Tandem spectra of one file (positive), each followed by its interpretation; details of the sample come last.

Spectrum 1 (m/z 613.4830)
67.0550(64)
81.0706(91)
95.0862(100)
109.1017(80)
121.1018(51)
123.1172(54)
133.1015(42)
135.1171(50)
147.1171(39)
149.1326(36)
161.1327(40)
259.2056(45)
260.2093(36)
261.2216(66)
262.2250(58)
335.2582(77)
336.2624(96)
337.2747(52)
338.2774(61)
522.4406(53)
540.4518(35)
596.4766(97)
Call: Ion C39H65O5+, likely [M+H]+ of C39H64O5; structure open. Confidence 0.97. It comes off at 7.5 min.
Assigned peaks: 540.4518 = C36H60O3+•; 337.2747 = C21H37O3+; 335.2582 = C21H35O3+; 261.2216 = C18H29O+; 259.2056 = C18H27O+; 161.1327 = C12H17+; 149.1326 = C11H17+; 147.1171 = C11H15+; 135.1171 = C10H15+; 133.1015 = C10H13+; 123.1172 = C9H15+; 121.1018 = C9H13+; 109.1017 = C8H13+; 95.0862 = C7H11+; 81.0706 = C6H9+; 67.0550 = C5H7+

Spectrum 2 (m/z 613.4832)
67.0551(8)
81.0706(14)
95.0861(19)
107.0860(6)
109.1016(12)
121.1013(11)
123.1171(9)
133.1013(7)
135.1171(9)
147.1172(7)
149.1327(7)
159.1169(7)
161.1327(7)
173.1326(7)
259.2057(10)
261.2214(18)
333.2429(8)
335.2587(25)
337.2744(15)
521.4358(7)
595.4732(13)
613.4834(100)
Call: Ion C39H65O5+, likely [M+H]+ of C39H64O5; structure open. Confidence 0.98. It comes off at 7.5 min.
Assigned peaks: 613.4834 = precursor; 595.4732 = C39H63O4+ (loss of H2O); 521.4358 = C36H57O2+ (loss of C3H8O3); 337.2744 = C21H37O3+; 335.2587 = C21H35O3+; 333.2429 = C21H33O3+; 261.2214 = C18H29O+; 259.2057 = C18H27O+; 173.1326 = C13H17+; 161.1327 = C12H17+; 159.1169 = C12H15+; 149.1327 = C11H17+; 147.1172 = C11H15+; 135.1171 = C10H15+; 133.1013 = C10H13+; 123.1171 = C9H15+; 121.1013 = C9H13+; 109.1016 = C8H13+; 107.0860 = C8H11+; 95.0861 = C7H11+; 81.0706 = C6H9+; 67.0551 = C5H7+

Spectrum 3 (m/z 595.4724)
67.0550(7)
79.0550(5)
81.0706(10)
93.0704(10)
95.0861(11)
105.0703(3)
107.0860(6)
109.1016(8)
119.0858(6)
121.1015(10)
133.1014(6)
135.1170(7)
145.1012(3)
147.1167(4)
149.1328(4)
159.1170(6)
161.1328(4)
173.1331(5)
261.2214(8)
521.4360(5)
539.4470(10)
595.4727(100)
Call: Composition C39H63O4+; not identified further. Class: Glycerolipids. Confidence 1.00. It comes off at 7.5 min.
Assigned peaks: 595.4727 = precursor; 539.4470 = C36H59O3+ (loss of C3H4O); 521.4360 = C36H57O2+ (loss of C3H6O2); 261.2214 = C18H29O+; 173.1331 = C13H17+; 161.1328 = C12H17+; 159.1170 = C12H15+; 149.1328 = C11H17+; 147.1167 = C11H15+; 145.1012 = C11H13+; 135.1170 = C10H15+; 133.1014 = C10H13+; 121.1015 = C9H13+; 119.0858 = C9H11+; 109.1016 = C8H13+; 107.0860 = C8H11+; 105.0703 = C8H9+; 95.0861 = C7H11+; 93.0704 = C7H9+; 81.0706 = C6H9+; 79.0550 = C6H7+; 67.0550 = C5H7+

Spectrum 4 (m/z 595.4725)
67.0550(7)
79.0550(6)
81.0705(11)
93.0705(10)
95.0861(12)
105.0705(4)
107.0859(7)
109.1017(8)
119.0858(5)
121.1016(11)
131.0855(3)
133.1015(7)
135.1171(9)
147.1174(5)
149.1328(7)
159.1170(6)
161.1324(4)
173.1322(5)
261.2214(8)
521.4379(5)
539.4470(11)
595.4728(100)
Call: Composition C39H63O4+; not identified further. Confidence 1.00. It comes off at 7.5 min.
Assigned peaks: 595.4728 = precursor; 539.4470 = C36H59O3+ (loss of C3H4O); 521.4379 = C36H57O2+ (loss of C3H6O2); 261.2214 = C18H29O+; 173.1322 = C13H17+; 161.1324 = C12H17+; 159.1170 = C12H15+; 149.1328 = C11H17+; 147.1174 = C11H15+; 135.1171 = C10H15+; 133.1015 = C10H13+; 131.0855 = C10H11+; 121.1016 = C9H13+; 119.0858 = C9H11+; 109.1017 = C8H13+; 107.0859 = C8H11+; 105.0705 = C8H9+; 95.0861 = C7H11+; 93.0705 = C7H9+; 81.0705 = C6H9+; 79.0550 = C6H7+; 67.0550 = C5H7+

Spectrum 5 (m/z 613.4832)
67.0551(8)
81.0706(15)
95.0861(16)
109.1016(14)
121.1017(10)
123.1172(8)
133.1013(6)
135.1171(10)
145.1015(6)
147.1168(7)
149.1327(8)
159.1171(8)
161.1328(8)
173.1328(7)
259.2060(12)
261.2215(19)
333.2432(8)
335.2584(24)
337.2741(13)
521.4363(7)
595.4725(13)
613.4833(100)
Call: Ion C39H65O5+, likely [M+H]+ of C39H64O5; structure open. Confidence 0.98. It comes off at 7.5 min.
Assigned peaks: 613.4833 = precursor; 595.4725 = C39H63O4+ (loss of H2O); 521.4363 = C36H57O2+ (loss of C3H8O3); 337.2741 = C21H37O3+; 335.2584 = C21H35O3+; 333.2432 = C21H33O3+; 261.2215 = C18H29O+; 259.2060 = C18H27O+; 173.1328 = C13H17+; 161.1328 = C12H17+; 159.1171 = C12H15+; 149.1327 = C11H17+; 147.1168 = C11H15+; 145.1015 = C11H13+; 135.1171 = C10H15+; 133.1013 = C10H13+; 123.1172 = C9H15+; 121.1017 = C9H13+; 109.1016 = C8H13+; 95.0861 = C7H11+; 81.0706 = C6H9+; 67.0551 = C5H7+

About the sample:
Species: Lolium multiflorum
Acquired on: Orbitrap Fusion
Run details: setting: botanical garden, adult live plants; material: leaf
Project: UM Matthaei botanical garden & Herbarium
